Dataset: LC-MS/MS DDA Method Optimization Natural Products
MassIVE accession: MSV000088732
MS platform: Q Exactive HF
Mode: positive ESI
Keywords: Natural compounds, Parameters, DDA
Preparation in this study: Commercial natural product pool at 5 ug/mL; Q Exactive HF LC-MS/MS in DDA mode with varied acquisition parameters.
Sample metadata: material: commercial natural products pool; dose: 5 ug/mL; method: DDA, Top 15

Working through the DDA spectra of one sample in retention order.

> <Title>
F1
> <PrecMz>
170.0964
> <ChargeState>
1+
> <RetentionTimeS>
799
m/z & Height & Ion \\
55.0546 & 21 & C4H7+ (loss of C8H5N) \\
56.0417 & 19 &  \\
57.0454 & 21 &  \\
92.0498 & 137 & C6H6N+ (loss of C6H6) \\
93.0577 & 107 & C6H7N+• \\
114.1276 & 88 &  \\
170.0963 & 999 & C12H12N+ precursor \\
END
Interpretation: Ion formula C12H12N+; adduct and structure open. Likely class: Benzene and substituted derivatives. (p = 1.00)

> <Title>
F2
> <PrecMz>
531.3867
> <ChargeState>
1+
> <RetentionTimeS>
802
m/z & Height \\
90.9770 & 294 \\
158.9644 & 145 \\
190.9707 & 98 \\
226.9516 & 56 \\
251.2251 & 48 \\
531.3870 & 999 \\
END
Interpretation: Unassigned.

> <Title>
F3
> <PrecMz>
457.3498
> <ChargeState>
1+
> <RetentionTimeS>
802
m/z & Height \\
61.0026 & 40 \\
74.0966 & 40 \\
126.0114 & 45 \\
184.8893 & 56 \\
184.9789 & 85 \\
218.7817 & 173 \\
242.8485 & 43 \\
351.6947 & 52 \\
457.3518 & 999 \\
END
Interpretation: No annotation.

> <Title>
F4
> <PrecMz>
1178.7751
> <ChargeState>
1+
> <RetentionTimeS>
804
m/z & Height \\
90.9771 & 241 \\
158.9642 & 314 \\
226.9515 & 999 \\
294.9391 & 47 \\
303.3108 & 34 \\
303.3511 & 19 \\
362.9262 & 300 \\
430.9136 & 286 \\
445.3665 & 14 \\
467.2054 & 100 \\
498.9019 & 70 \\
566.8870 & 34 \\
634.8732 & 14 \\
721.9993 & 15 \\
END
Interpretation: No annotation.

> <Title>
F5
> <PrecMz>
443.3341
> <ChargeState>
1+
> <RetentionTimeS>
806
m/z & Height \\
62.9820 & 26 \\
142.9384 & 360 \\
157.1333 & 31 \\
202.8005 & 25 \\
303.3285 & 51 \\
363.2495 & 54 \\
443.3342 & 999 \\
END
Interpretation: Not annotated.

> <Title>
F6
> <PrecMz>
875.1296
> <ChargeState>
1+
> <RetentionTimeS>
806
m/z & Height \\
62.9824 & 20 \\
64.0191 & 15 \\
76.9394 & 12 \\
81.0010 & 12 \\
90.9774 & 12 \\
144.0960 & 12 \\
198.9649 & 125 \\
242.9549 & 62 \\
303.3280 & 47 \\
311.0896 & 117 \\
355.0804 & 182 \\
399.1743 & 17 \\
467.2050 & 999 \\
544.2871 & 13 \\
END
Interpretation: Unassigned.

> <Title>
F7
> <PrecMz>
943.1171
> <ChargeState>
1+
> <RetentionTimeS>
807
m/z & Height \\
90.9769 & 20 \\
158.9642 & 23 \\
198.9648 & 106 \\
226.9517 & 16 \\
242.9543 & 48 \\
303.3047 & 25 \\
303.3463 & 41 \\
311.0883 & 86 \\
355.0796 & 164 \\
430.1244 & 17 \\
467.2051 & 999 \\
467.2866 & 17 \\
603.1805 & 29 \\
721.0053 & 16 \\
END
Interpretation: Unknown.

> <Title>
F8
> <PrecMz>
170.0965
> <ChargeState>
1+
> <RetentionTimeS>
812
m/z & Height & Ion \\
92.0499 & 147 & C6H6N+ (loss of C6H6) \\
93.0578 & 129 & C6H7N+• \\
96.9223 & 18 &  \\
114.1280 & 71 &  \\
170.0965 & 999 & C12H12N+ precursor \\
END
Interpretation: Ion formula C12H12N+; adduct and structure open. (p = 1.00)

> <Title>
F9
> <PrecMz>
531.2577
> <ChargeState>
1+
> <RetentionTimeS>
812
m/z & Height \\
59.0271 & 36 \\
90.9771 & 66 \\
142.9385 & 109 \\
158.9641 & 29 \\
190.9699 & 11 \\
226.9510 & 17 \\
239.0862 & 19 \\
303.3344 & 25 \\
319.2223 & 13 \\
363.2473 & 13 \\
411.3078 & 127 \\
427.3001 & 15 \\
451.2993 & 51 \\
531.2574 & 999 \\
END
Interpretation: No confident match or formula.

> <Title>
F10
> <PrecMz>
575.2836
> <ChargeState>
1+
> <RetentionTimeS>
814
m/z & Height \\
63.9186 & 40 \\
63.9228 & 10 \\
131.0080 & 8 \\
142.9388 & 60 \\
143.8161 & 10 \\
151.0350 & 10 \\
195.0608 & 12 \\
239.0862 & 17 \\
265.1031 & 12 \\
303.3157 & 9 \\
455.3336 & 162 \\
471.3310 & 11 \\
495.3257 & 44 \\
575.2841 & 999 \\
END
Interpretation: Unknown.

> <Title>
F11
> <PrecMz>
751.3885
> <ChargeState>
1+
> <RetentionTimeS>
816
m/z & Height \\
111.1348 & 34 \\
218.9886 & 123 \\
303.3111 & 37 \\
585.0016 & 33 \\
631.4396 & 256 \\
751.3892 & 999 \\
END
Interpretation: Unassigned.

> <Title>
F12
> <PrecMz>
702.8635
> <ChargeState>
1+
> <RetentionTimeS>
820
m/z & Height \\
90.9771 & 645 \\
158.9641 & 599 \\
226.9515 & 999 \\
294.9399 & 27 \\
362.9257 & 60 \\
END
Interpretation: Unassigned.

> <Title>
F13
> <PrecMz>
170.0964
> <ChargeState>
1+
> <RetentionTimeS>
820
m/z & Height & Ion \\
92.0500 & 141 & C6H6N+ (loss of C6H6) \\
93.0577 & 143 & C6H7N+• \\
108.9711 & 17 &  \\
114.1281 & 62 &  \\
170.0964 & 999 & C12H12N+ precursor \\
END
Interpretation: Ion formula C12H12N+; adduct and structure open. (p = 1.00)

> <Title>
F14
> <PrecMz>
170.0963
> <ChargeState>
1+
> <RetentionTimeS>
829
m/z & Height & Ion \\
89.9901 & 20 &  \\
92.0498 & 140 & C6H6N+ (loss of C6H6) \\
93.0578 & 125 & C6H7N+• \\
114.1281 & 64 &  \\
129.1148 & 19 &  \\
170.0964 & 999 & C12H12N+ precursor \\
END
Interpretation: Ion formula C12H12N+; adduct and structure open. Likely class: Benzene and substituted derivatives. (p = 1.00)

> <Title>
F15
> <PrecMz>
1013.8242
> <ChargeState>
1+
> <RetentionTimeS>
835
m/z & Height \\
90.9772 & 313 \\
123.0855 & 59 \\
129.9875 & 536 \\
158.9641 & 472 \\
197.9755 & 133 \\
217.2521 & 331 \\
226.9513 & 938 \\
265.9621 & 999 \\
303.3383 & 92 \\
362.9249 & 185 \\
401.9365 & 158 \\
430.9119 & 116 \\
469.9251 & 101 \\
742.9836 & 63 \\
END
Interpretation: No annotation.

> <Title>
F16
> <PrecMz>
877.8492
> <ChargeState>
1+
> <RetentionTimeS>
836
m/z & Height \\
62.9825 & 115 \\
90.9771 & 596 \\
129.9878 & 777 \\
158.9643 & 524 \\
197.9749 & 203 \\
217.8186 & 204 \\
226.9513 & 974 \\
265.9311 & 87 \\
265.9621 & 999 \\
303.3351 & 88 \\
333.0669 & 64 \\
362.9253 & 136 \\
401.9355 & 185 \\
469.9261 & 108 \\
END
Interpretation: Unassigned.

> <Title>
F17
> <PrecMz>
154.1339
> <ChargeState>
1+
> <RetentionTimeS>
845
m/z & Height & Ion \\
57.0454 & 363 & C2H5N2+ (loss of C6H11N) \\
57.0706 & 203 & C4H9+ (loss of C4H7N3) \\
71.9409 & 27 &  \\
72.9377 & 30 &  \\
81.0452 & 102 & C4H5N2+ (loss of C4H11N) \\
95.0610 & 27 &  \\
98.0717 & 999 & C4H8N3+ (loss of C4H8) \\
109.0762 & 27 &  \\
111.0920 & 46 & C6H11N2+ (loss of C2H5N) \\
112.0871 & 25 &  \\
113.9639 & 35 &  \\
122.0711 & 46 &  \\
131.9743 & 29 &  \\
154.1337 & 85 & C8H16N3+ precursor \\
END
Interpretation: C8H16N3+; most likely C8H15N3 as [M+H]+. No structure assigned. (p = 0.93)

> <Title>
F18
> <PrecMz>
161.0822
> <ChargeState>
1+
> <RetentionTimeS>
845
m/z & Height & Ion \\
68.0501 & 449 & C4H6N+ (loss of C4H3N3) \\
79.0297 & 470 & C4H3N2+ (loss of C4H6N2) \\
93.0452 & 580 & C5H5N2+ (loss of C3H4N2) \\
95.0607 & 121 & C5H7N2+ (loss of C3H2N2) \\
96.0450 & 132 &  \\
105.0701 & 75 &  \\
119.0604 & 122 & C7H7N2+ (loss of CH2N2) \\
119.0856 & 74 &  \\
120.0559 & 999 & C6H6N3+ (loss of C2H3N) \\
121.0635 & 224 & C6H7N3+• \\
132.0555 & 81 & C7H6N3+ (loss of CH3N) \\
133.0649 & 355 &  \\
134.0717 & 137 & C7H8N3+ (loss of HCN) \\
161.0820 & 974 & C8H9N4+ precursor \\
END
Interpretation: Ion formula C8H9N4+; adduct and structure open. (p = 1.00)

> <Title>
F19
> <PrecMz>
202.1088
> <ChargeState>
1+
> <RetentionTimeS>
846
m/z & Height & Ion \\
68.0499 & 18 &  \\
79.0294 & 19 &  \\
93.0453 & 56 & C5H5N2+ (loss of C5H7N3) \\
95.0604 & 19 &  \\
96.0448 & 19 &  \\
119.0602 & 22 &  \\
120.0560 & 111 & C6H6N3+ (loss of C4H6N2) \\
121.0632 & 31 &  \\
134.0709 & 26 &  \\
149.0820 & 12 &  \\
161.0822 & 999 & C8H9N4+ (loss of C2H3N) \\
179.0927 & 156 &  \\
202.1084 & 96 & C10H12N5+ precursor \\
END
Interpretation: Ion formula C10H12N5+; adduct and structure open. (p = 0.99)

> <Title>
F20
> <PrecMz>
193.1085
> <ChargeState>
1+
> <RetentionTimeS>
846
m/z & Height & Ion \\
57.0707 & 16 &  \\
68.0500 & 41 & C4H6N+ (loss of C5H7N3O) \\
69.0453 & 19 &  \\
93.0450 & 36 &  \\
95.0606 & 44 & C5H7N2+ (loss of C4H6N2O) \\
119.0607 & 41 & C7H7N2+ (loss of C2H6N2O) \\
120.0557 & 108 & C6H6N3+ (loss of C3H7NO) \\
121.0635 & 66 &  \\
134.0714 & 36 &  \\
137.0819 & 22 &  \\
149.0794 & 16 &  \\
161.0822 & 999 & C8H9N4+ (loss of CH4O) \\
179.0923 & 106 & C8H11N4O+ (loss of CH2) \\
193.1082 & 130 & C9H13N4O+ precursor \\
END
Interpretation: Ion formula C9H13N4O+; adduct and structure open. (p = 1.00)
